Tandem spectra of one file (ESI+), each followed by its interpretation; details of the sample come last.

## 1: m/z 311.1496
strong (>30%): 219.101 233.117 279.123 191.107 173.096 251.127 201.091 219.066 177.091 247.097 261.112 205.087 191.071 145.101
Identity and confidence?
Ion C16H23O6+, likely [M+H]+ of C16H22O6; structure open. Confidence 0.92. tR 270 s.
Peak assignments: 145.101 C11H13+; 173.096 C12H13O+; 177.091 C11H13O2+; 191.071 C11H11O3+; 191.107 C12H15O2+; 201.091 C13H13O2+; 205.087 C12H13O3+; 219.101 C13H15O3+; 233.117 C14H17O3+; 247.097 C14H15O4+; 251.127 C14H19O4+; 261.112 C15H17O4+; 279.123 C15H19O5+

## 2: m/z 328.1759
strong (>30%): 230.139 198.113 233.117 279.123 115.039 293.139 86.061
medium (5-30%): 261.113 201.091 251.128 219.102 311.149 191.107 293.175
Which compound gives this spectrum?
Ion formula probably C16H26NO6+. Confidence 0.90. tR 271 s.
Peak assignments: 115.039 C5H7O3+; 191.107 C12H15O2+; 198.113 C10H16NO3+; 201.091 C13H13O2+; 219.102 C13H15O3+; 230.139 C11H20NO4+; 233.117 C14H17O3+; 251.128 C14H19O4+; 261.113 C15H17O4+; 279.123 C15H19O5+; 293.139 C16H21O5+; 311.149 C16H23O6+

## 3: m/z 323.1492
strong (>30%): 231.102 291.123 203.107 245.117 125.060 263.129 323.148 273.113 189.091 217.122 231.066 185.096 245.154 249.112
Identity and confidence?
Unknown. tR 271 s.

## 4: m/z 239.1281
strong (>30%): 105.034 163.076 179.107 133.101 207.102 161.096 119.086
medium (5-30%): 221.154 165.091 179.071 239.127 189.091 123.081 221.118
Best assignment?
Ion C13H19O4+, likely [M+H]+ of C13H18O4; structure open. Confidence 0.98. tR 272 s.
Peak assignments: 105.034 C7H5O+; 119.086 C9H11+; 123.081 C8H11O+; 133.101 C10H13+; 161.096 C11H13O+; 163.076 C10H11O2+; 165.091 C10H13O2+; 179.071 C10H11O3+; 179.107 C11H15O2+; 189.091 C12H13O2+; 207.102 C12H15O3+; 221.118 C13H17O3+; 239.127 C13H19O4+ (precursor)

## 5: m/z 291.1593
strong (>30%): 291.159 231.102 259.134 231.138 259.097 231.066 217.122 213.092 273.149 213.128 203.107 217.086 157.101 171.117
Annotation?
Ion formula C17H23O4+; adduct and structure open. Confidence 1.00. tR 273 s.
Peak assignments: 157.101 C12H13+; 171.117 C13H15+; 203.107 C13H15O2+; 213.092 C14H13O2+; 213.128 C15H17O+; 217.086 C13H13O3+; 217.122 C14H17O2+; 231.102 C14H15O3+; 231.138 C15H19O2+; 259.134 C16H19O3+; 273.149 C17H21O3+; 291.159 C17H23O4+ (precursor)

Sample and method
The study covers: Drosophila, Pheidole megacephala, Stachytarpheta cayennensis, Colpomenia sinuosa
Mass spectrometer: Q Exactive
Sample: material: seawater dissolved organic matter; latitude and longitude as deposited: 21.64 N, 158.06 W; extract: methanol (100%); method: C18 reverse phase, positive mode, Q Exactive
Dataset: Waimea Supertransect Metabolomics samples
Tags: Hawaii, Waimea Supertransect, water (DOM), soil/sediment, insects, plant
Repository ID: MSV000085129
